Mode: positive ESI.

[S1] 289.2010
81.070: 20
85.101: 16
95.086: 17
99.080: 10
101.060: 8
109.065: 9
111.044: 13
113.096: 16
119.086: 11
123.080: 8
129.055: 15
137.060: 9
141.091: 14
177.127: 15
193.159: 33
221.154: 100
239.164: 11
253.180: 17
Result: C15H29O5+; most likely C15H28O5 as [M+H]+. No structure assigned. (p = 0.99). It comes off at 8.1 min.
Annotated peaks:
253.180 = C15H25O3+ loss of 2 H2O
239.164 = C14H23O3+ loss of CH6O2
221.154 = C14H21O2+ loss of CH8O3
193.159 = C13H21O+ loss of C2H8O4
177.127 = C12H17O+
141.091 = C8H13O2+
137.060 = C8H9O2+
129.055 = C6H9O3+
123.080 = C8H11O+
119.086 = C9H11+
113.096 = C7H13O+
111.044 = C6H7O2+
109.065 = C7H9O+
101.060 = C5H9O2+
99.080 = C6H11O+
95.086 = C7H11+
85.101 = C6H13+
81.070 = C6H9+

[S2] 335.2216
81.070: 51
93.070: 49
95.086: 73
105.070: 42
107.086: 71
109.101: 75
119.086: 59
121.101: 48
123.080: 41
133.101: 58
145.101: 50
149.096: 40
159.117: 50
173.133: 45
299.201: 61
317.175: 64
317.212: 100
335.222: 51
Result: C20H31O4+; most likely C20H30O4 as [M+H]+. No structure assigned. (p = 0.72). It comes off at 8.1 min.
Ranked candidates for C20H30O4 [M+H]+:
trochelioid B, CC1=CCCC(C)(O)C(O)CCC(C)=CC2OC(=O)C(C)=C2CC1 (4%)
CC1=CC2OC(=O)C(C)=C2CCC(C)C2CCC(C)(O)C(CC1)O2 (3%)
1,4-Dihydroxycembra-2E,7E,11Z-trien-20,10-olide (3), CC1=CCCC(C)(O)C=CC(O)(C(C)C)CCC2=CC(C1)OC2=O (3%)
other (90%)
Annotated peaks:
335.222 = precursor
317.212 = C20H29O3+ loss of H2O
299.201 = C20H27O2+ loss of 2 H2O
173.133 = C13H17+
159.117 = C12H15+
149.096 = C10H13O+
145.101 = C11H13+
133.101 = C10H13+
123.080 = C8H11O+
119.086 = C9H11+
109.101 = C8H13+
107.086 = C8H11+
105.070 = C8H9+
95.086 = C7H11+
93.070 = C7H9+
81.070 = C6H9+

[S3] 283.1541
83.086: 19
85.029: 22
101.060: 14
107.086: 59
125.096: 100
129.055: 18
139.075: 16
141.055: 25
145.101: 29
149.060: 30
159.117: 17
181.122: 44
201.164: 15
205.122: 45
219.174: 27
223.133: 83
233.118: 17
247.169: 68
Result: Composition C15H23O5+; not identified further. (p = 1.00). It comes off at 8.1 min.
Annotated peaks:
233.118 = C14H17O3+ loss of CH6O2
223.133 = C13H19O3+ loss of C2H4O2
205.122 = C13H17O2+ loss of C2H6O3
181.122 = C11H17O2+
159.117 = C12H15+
149.060 = C9H9O2+
145.101 = C11H13+
141.055 = C7H9O3+
139.075 = C8H11O2+
129.055 = C6H9O3+
125.096 = C8H13O+
107.086 = C8H11+
101.060 = C5H9O2+
85.029 = C4H5O2+
83.086 = C6H11+

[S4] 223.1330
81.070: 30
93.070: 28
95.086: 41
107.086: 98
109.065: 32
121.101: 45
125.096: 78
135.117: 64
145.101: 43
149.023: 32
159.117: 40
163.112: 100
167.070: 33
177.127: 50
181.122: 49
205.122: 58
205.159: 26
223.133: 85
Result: Composition C13H19O3+; not identified further. (p = 1.00). It comes off at 8.1 min.
Annotated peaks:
223.133 = precursor
205.122 = C13H17O2+ loss of H2O
181.122 = C11H17O2+ loss of C2H2O
177.127 = C12H17O+ loss of CH2O2
167.070 = C9H11O3+ loss of C4H8
163.112 = C11H15O+ loss of C2H4O2
159.117 = C12H15+ loss of CH2O2 + H2O
145.101 = C11H13+ loss of C2H6O3
135.117 = C10H15+ loss of C3H4O3
125.096 = C8H13O+ loss of C5H6O2
109.065 = C7H9O+
107.086 = C8H11+
95.086 = C7H11+
93.070 = C7H9+
81.070 = C6H9+

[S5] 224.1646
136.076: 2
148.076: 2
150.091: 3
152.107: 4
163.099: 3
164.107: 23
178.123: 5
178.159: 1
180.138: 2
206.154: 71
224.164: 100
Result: Composition C13H22NO2+; not identified further. (p = 1.00). It comes off at 8.1 min.
Annotated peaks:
224.164 = precursor
206.154 = C13H20NO+ loss of H2O
178.123 = C11H16NO+ loss of C2H6O
164.107 = C10H14NO+ loss of C3H8O
152.107 = C9H14NO+ loss of C4H8O
150.091 = C9H12NO+ loss of C4H10O

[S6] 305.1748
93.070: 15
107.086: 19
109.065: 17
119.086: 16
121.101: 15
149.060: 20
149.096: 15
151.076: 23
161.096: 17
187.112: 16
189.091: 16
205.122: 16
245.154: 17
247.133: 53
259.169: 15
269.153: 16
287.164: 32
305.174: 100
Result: Composition C18H25O4+; not identified further. (p = 1.00). It comes off at 8.2 min.
Annotated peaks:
305.174 = precursor
287.164 = C18H23O3+ loss of H2O
269.153 = C18H21O2+ loss of 2 H2O
259.169 = C17H23O2+ loss of CH2O2
247.133 = C15H19O3+ loss of C3H6O
245.154 = C16H21O2+ loss of C2H4O2
205.122 = C13H17O2+
189.091 = C12H13O2+
187.112 = C13H15O+
161.096 = C11H13O+
151.076 = C9H11O2+
149.096 = C10H13O+
149.060 = C9H9O2+
119.086 = C9H11+
109.065 = C7H9O+
107.086 = C8H11+
93.070 = C7H9+

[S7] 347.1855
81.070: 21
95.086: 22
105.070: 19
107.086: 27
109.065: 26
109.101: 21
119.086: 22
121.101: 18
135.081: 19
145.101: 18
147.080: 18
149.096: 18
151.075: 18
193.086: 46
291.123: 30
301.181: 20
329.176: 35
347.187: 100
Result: Composition C20H27O5+; not identified further. (p = 1.00). It comes off at 8.2 min.
Annotated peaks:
347.187 = precursor
291.123 = C16H19O5+ loss of C4H8
193.086 = C11H13O3+
151.075 = C9H11O2+
149.096 = C10H13O+
147.080 = C10H11O+
145.101 = C11H13+
135.081 = C9H11O+
119.086 = C9H11+
109.101 = C8H13+
109.065 = C7H9O+
107.086 = C8H11+
105.070 = C8H9+
95.086 = C7H11+
81.070 = C6H9+

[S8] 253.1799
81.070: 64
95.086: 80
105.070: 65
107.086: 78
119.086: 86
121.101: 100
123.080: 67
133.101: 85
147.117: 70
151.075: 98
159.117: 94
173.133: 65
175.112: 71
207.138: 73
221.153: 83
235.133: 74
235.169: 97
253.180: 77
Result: C15H25O3+; most likely C15H24O3 as [M+H]+. No structure assigned. (p = 0.81). It comes off at 8.2 min.
Annotated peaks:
253.180 = precursor
235.169 = C15H23O2+ loss of H2O
221.153 = C14H21O2+ loss of CH4O
207.138 = C13H19O2+ loss of C2H6O
175.112 = C12H15O+ loss of C3H10O2
173.133 = C13H17+ loss of C2H8O3
159.117 = C12H15+ loss of C3H10O3
151.075 = C9H11O2+
147.117 = C11H15+
133.101 = C10H13+
123.080 = C8H11O+
119.086 = C9H11+
107.086 = C8H11+
105.070 = C8H9+
95.086 = C7H11+
81.070 = C6H9+

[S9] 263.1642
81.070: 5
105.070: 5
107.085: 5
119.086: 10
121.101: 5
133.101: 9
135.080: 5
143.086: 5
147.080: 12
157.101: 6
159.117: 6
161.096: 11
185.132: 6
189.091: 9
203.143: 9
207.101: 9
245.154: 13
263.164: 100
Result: Composition C16H23O3+; not identified further. (p = 1.00). It comes off at 8.2 min.
Annotated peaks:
263.164 = precursor
245.154 = C16H21O2+ loss of H2O
207.101 = C12H15O3+ loss of C4H8
203.143 = C14H19O+ loss of C2H4O2
189.091 = C12H13O2+ loss of C4H10O
185.132 = C14H17+ loss of C2H6O3
161.096 = C11H13O+
159.117 = C12H15+
157.101 = C12H13+
147.080 = C10H11O+
143.086 = C11H11+
135.080 = C9H11O+
133.101 = C10H13+
119.086 = C9H11+
107.085 = C8H11+
105.070 = C8H9+
81.070 = C6H9+

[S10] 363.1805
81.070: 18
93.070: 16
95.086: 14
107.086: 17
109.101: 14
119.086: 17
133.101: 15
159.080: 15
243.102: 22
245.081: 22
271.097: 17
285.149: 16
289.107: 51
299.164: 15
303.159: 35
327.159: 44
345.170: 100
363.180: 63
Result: C20H27O6+; most likely C20H26O6 as [M+H]+. No structure assigned. (p = 0.84). It comes off at 8.2 min.
Annotated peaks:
363.180 = precursor
345.170 = C20H25O5+ loss of H2O
327.159 = C20H23O4+ loss of 2 H2O
303.159 = C18H23O4+ loss of C2H4O2
299.164 = C19H23O3+ loss of CH2O2 + H2O
289.107 = C16H17O5+ loss of C4H10O
285.149 = C18H21O3+ loss of C2H6O3
245.081 = C14H13O4+
243.102 = C15H15O3+
159.080 = C11H11O+
133.101 = C10H13+
119.086 = C9H11+
109.101 = C8H13+
107.086 = C8H11+
95.086 = C7H11+
93.070 = C7H9+
81.070 = C6H9+

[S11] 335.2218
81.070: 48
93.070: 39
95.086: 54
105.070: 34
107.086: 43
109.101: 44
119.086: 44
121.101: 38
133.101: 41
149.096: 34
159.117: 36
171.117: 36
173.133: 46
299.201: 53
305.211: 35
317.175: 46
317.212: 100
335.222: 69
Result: C20H31O4+; most likely C20H30O4 as [M+H]+. No structure assigned. (p = 0.72). It comes off at 8.2 min.
Annotated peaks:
335.222 = precursor
317.212 = C20H29O3+ loss of H2O
305.211 = C19H29O3+ loss of CH2O
299.201 = C20H27O2+ loss of 2 H2O
173.133 = C13H17+
171.117 = C13H15+
159.117 = C12H15+
149.096 = C10H13O+
133.101 = C10H13+
119.086 = C9H11+
109.101 = C8H13+
107.086 = C8H11+
105.070 = C8H9+
95.086 = C7H11+
93.070 = C7H9+
81.070 = C6H9+

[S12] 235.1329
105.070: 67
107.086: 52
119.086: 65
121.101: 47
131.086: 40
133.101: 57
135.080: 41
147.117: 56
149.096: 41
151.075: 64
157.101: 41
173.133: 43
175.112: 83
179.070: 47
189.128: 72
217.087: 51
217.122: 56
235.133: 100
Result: Composition C14H19O3+; not identified further. (p = 1.00) Possibly an in-source product of S8. It comes off at 8.2 min.
Annotated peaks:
235.133 = precursor
217.122 = C14H17O2+ loss of H2O
189.128 = C13H17O+ loss of CH2O2
179.070 = C10H11O3+ loss of C4H8
175.112 = C12H15O+ loss of C2H4O2
173.133 = C13H17+ loss of CH2O3
157.101 = C12H13+ loss of C2H6O3
151.075 = C9H11O2+ loss of C5H8O
149.096 = C10H13O+ loss of C4H6O2
147.117 = C11H15+ loss of C3H4O3
135.080 = C9H11O+
133.101 = C10H13+
131.086 = C10H11+
119.086 = C9H11+
107.086 = C8H11+
105.070 = C8H9+

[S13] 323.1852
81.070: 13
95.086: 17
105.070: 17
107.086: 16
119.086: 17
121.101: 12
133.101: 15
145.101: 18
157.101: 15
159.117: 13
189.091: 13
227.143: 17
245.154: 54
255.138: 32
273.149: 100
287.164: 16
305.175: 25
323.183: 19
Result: Composition C18H27O5+; not identified further. (p = 1.00). It comes off at 8.2 min.
Annotated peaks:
323.183 = precursor
305.175 = C18H25O4+ loss of H2O
287.164 = C18H23O3+ loss of 2 H2O
273.149 = C17H21O3+ loss of CH6O2
255.138 = C17H19O2+ loss of CH8O3
245.154 = C16H21O2+ loss of C2H6O3
227.143 = C16H19O+ loss of C2H8O4
189.091 = C12H13O2+
159.117 = C12H15+
157.101 = C12H13+
145.101 = C11H13+
133.101 = C10H13+
119.086 = C9H11+
107.086 = C8H11+
105.070 = C8H9+
95.086 = C7H11+
81.070 = C6H9+

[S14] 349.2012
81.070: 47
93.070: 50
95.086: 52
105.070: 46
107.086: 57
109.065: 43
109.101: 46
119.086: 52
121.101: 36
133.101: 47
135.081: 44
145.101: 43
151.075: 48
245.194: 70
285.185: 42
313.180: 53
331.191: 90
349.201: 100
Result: Composition C20H29O5+; not identified further. (p = 1.00). It comes off at 8.3 min.
Annotated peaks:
349.201 = precursor
331.191 = C20H27O4+ loss of H2O
313.180 = C20H25O3+ loss of 2 H2O
285.185 = C19H25O2+ loss of CH2O2 + H2O
151.075 = C9H11O2+
145.101 = C11H13+
135.081 = C9H11O+
133.101 = C10H13+
119.086 = C9H11+
109.101 = C8H13+
109.065 = C7H9O+
107.086 = C8H11+
105.070 = C8H9+
95.086 = C7H11+
93.070 = C7H9+
81.070 = C6H9+

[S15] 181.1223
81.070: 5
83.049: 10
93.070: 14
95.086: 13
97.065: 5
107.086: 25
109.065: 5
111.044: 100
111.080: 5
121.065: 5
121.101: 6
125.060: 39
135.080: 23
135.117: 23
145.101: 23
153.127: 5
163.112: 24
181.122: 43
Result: Composition C11H17O2+; not identified further. (p = 1.00). It comes off at 8.3 min.
Annotated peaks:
181.122 = precursor
163.112 = C11H15O+ loss of H2O
153.127 = C10H17O+ loss of CO
145.101 = C11H13+ loss of 2 H2O
135.117 = C10H15+ loss of CH2O2
135.080 = C9H11O+ loss of C2H6O
125.060 = C7H9O2+ loss of C4H8
121.065 = C8H9O+ loss of C3H8O
111.080 = C7H11O+ loss of C4H6O
111.044 = C6H7O2+ loss of C5H10
109.065 = C7H9O+ loss of C4H8O
107.086 = C8H11+ loss of C3H6O2
97.065 = C6H9O+ loss of C5H8O
95.086 = C7H11+ loss of C4H6O2
93.070 = C7H9+ loss of C4H8O2
83.049 = C5H7O+ loss of C6H10O
81.070 = C6H9+

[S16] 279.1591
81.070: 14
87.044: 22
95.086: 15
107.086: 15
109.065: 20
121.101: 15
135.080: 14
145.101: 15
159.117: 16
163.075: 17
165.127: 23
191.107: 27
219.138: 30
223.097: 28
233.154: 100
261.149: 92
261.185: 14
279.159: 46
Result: C16H23O4+; most likely C16H22O4 as [M+H]+. No structure assigned. (p = 0.87). It comes off at 8.3 min.
Annotated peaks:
279.159 = precursor
261.149 = C16H21O3+ loss of H2O
233.154 = C15H21O2+ loss of CH2O2
223.097 = C12H15O4+ loss of C4H8
219.138 = C14H19O2+ loss of C2H4O2
191.107 = C12H15O2+ loss of C4H8O2
165.127 = C11H17O+
163.075 = C10H11O2+
159.117 = C12H15+
145.101 = C11H13+
135.080 = C9H11O+
109.065 = C7H9O+
107.086 = C8H11+
95.086 = C7H11+
87.044 = C4H7O2+
81.070 = C6H9+

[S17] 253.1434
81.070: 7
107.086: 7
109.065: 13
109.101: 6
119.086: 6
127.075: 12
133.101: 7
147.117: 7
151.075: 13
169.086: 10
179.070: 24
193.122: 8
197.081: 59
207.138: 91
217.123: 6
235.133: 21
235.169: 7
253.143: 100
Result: C14H21O4+; most likely C14H20O4 as [M+H]+. No structure assigned. (p = 0.91). It comes off at 8.3 min.
Annotated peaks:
253.143 = precursor
235.133 = C14H19O3+ loss of H2O
217.123 = C14H17O2+ loss of 2 H2O
207.138 = C13H19O2+ loss of CH2O2
197.081 = C10H13O4+ loss of C4H8
193.122 = C12H17O2+ loss of C2H4O2
179.070 = C10H11O3+ loss of C4H10O
169.086 = C9H13O3+ loss of C5H8O
151.075 = C9H11O2+
147.117 = C11H15+
133.101 = C10H13+
127.075 = C7H11O2+
119.086 = C9H11+
109.101 = C8H13+
109.065 = C7H9O+
107.086 = C8H11+
81.070 = C6H9+

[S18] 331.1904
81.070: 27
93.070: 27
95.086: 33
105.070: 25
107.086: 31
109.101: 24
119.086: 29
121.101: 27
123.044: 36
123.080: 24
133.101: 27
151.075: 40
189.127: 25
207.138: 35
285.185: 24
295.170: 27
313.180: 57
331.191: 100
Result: Composition C20H27O4+; not identified further. (p = 1.00). It comes off at 8.3 min.
Annotated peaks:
331.191 = precursor
313.180 = C20H25O3+ loss of H2O
295.170 = C20H23O2+ loss of 2 H2O
285.185 = C19H25O2+ loss of CH2O2
207.138 = C13H19O2+
189.127 = C13H17O+
151.075 = C9H11O2+
133.101 = C10H13+
123.080 = C8H11O+
123.044 = C7H7O2+
119.086 = C9H11+
109.101 = C8H13+
107.086 = C8H11+
105.070 = C8H9+
95.086 = C7H11+
93.070 = C7H9+
81.070 = C6H9+

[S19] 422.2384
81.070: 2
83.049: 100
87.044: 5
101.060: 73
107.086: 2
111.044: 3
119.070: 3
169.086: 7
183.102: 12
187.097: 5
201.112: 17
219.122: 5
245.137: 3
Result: C19H36NO9+; most likely C19H32O9 as [M+NH4]+. No structure assigned. (p = 0.96). It comes off at 8.3 min.
Annotated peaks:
219.122 = C10H19O5+
201.112 = C10H17O4+
187.097 = C9H15O4+
183.102 = C10H15O3+
169.086 = C9H13O3+
101.060 = C5H9O2+
87.044 = C4H7O2+
83.049 = C5H7O+

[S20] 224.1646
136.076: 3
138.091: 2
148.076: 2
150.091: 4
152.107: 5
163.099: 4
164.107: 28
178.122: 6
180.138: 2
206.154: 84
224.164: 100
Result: C13H22NO2+; most likely C13H21NO2 as [M+H]+. No structure assigned. (p = 0.86). It comes off at 8.3 min.
Annotated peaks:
224.164 = precursor
206.154 = C13H20NO+ loss of H2O
178.122 = C11H16NO+ loss of C2H6O
164.107 = C10H14NO+ loss of C3H8O
152.107 = C9H14NO+ loss of C4H8O
150.091 = C9H12NO+ loss of C4H10O

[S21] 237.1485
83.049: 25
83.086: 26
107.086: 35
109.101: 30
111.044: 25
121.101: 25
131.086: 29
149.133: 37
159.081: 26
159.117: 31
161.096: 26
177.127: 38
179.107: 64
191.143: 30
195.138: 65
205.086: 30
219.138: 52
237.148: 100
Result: C14H21O3+; most likely C14H20O3 as [M+H]+. No structure assigned. (p = 0.77). It comes off at 8.4 min.
Annotated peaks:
237.148 = precursor
219.138 = C14H19O2+ loss of H2O
195.138 = C12H19O2+ loss of C2H2O
191.143 = C13H19O+ loss of CH2O2
179.107 = C11H15O2+ loss of C3H6O
177.127 = C12H17O+ loss of C2H4O2
161.096 = C11H13O+ loss of C3H8O2
159.117 = C12H15+ loss of C2H6O3
159.081 = C11H11O+ loss of C3H10O2
149.133 = C11H17+ loss of C3H4O3
131.086 = C10H11+
111.044 = C6H7O2+
109.101 = C8H13+
107.086 = C8H11+
83.086 = C6H11+
83.049 = C5H7O+

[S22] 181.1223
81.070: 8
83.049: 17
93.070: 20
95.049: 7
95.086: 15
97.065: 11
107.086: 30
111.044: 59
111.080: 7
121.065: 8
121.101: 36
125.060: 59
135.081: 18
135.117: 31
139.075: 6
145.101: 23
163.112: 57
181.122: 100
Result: C11H17O2+; most likely C11H16O2 as [M+H]+. No structure assigned. (p = 0.83). It comes off at 8.4 min.
Annotated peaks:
181.122 = precursor
163.112 = C11H15O+ loss of H2O
145.101 = C11H13+ loss of 2 H2O
139.075 = C8H11O2+ loss of C3H6
135.117 = C10H15+ loss of CH2O2
135.081 = C9H11O+ loss of C2H6O
125.060 = C7H9O2+ loss of C4H8
121.065 = C8H9O+ loss of C3H8O
111.080 = C7H11O+ loss of C4H6O
111.044 = C6H7O2+ loss of C5H10
107.086 = C8H11+ loss of C3H6O2
97.065 = C6H9O+ loss of C5H8O
95.086 = C7H11+ loss of C4H6O2
95.049 = C6H7O+ loss of C5H10O
93.070 = C7H9+ loss of C4H8O2
83.049 = C5H7O+ loss of C6H10O
81.070 = C6H9+

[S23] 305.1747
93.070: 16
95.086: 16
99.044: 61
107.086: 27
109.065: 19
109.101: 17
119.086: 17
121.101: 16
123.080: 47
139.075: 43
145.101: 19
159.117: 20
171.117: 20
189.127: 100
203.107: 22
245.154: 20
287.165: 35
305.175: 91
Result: Composition C18H25O4+; not identified further. (p = 1.00). It comes off at 8.4 min.
Annotated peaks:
305.175 = precursor
287.165 = C18H23O3+ loss of H2O
245.154 = C16H21O2+ loss of C2H4O2
203.107 = C13H15O2+
189.127 = C13H17O+
171.117 = C13H15+
159.117 = C12H15+
145.101 = C11H13+
139.075 = C8H11O2+
123.080 = C8H11O+
119.086 = C9H11+
109.101 = C8H13+
109.065 = C7H9O+
107.086 = C8H11+
99.044 = C5H7O2+
95.086 = C7H11+
93.070 = C7H9+

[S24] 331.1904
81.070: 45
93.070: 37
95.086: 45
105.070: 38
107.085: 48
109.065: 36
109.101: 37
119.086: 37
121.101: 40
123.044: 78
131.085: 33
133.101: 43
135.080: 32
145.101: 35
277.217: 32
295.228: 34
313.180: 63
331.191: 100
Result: Composition C20H27O4+; not identified further. (p = 1.00). It comes off at 8.4 min.
Annotated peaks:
331.191 = precursor
313.180 = C20H25O3+ loss of H2O
145.101 = C11H13+
135.080 = C9H11O+
133.101 = C10H13+
131.085 = C10H11+
123.044 = C7H7O2+
119.086 = C9H11+
109.101 = C8H13+
109.065 = C7H9O+
107.085 = C8H11+
105.070 = C8H9+
95.086 = C7H11+
93.070 = C7H9+
81.070 = C6H9+

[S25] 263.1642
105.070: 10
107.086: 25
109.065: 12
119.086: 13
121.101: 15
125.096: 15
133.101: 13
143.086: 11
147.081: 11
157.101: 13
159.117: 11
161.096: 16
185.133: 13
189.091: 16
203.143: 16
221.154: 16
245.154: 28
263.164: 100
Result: Composition C16H23O3+; not identified further. (p = 1.00). It comes off at 8.4 min.
Annotated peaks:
263.164 = precursor
245.154 = C16H21O2+ loss of H2O
221.154 = C14H21O2+ loss of C2H2O
203.143 = C14H19O+ loss of C2H4O2
189.091 = C12H13O2+ loss of C4H10O
185.133 = C14H17+ loss of C2H6O3
161.096 = C11H13O+
159.117 = C12H15+
157.101 = C12H13+
147.081 = C10H11O+
143.086 = C11H11+
133.101 = C10H13+
125.096 = C8H13O+
119.086 = C9H11+
109.065 = C7H9O+
107.086 = C8H11+
105.070 = C8H9+

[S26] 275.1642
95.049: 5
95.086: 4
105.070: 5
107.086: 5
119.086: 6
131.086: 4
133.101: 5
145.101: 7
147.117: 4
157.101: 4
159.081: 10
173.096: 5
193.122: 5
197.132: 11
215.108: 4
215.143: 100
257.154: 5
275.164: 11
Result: Composition C17H23O3+; not identified further. (p = 1.00). It comes off at 8.4 min.
Annotated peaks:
275.164 = precursor
257.154 = C17H21O2+ loss of H2O
215.143 = C15H19O+ loss of C2H4O2
197.132 = C15H17+ loss of C2H6O3
193.122 = C12H17O2+ loss of C5H6O
173.096 = C12H13O+
159.081 = C11H11O+
157.101 = C12H13+
147.117 = C11H15+
145.101 = C11H13+
133.101 = C10H13+
131.086 = C10H11+
119.086 = C9H11+
107.086 = C8H11+
105.070 = C8H9+
95.049 = C6H7O+

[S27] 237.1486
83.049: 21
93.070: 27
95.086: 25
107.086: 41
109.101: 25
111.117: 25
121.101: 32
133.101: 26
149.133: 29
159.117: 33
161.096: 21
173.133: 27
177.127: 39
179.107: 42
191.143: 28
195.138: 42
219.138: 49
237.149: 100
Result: Composition C14H21O3+; not identified further. (p = 1.00). It comes off at 8.4 min.
Annotated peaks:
237.149 = precursor
219.138 = C14H19O2+ loss of H2O
195.138 = C12H19O2+ loss of C2H2O
191.143 = C13H19O+ loss of CH2O2
179.107 = C11H15O2+ loss of C3H6O
177.127 = C12H17O+ loss of C2H4O2
173.133 = C13H17+ loss of CH2O2 + H2O
161.096 = C11H13O+ loss of C3H8O2
159.117 = C12H15+ loss of C2H6O3
149.133 = C11H17+ loss of C3H4O3
133.101 = C10H13+
111.117 = C8H15+
109.101 = C8H13+
107.086 = C8H11+
95.086 = C7H11+
93.070 = C7H9+
83.049 = C5H7O+

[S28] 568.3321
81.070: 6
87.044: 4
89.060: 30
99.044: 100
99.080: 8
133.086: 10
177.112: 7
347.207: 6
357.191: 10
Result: C26H50NO12+; most likely C26H46O12 as [M+NH4]+. No structure assigned. (p = 0.98). It comes off at 8.4 min.
Annotated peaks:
347.207 = C17H31O7+
177.112 = C8H17O4+
133.086 = C6H13O3+
99.080 = C6H11O+
99.044 = C5H7O2+
89.060 = C4H9O2+
81.070 = C6H9+

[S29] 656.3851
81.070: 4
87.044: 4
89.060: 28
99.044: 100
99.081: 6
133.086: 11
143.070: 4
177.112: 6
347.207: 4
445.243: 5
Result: C30H58NO14+; most likely C30H54O14 as [M+NH4]+. No structure assigned. Likely class: Carboxylic acids and derivatives. (p = 0.99). It comes off at 8.5 min.
Annotated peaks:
347.207 = C17H31O7+
177.112 = C8H17O4+
133.086 = C6H13O3+
99.081 = C6H11O+
99.044 = C5H7O2+
89.060 = C4H9O2+
87.044 = C4H7O2+
81.070 = C6H9+

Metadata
Source given for the study: environmental samples
Instrument: Q Exactive
Study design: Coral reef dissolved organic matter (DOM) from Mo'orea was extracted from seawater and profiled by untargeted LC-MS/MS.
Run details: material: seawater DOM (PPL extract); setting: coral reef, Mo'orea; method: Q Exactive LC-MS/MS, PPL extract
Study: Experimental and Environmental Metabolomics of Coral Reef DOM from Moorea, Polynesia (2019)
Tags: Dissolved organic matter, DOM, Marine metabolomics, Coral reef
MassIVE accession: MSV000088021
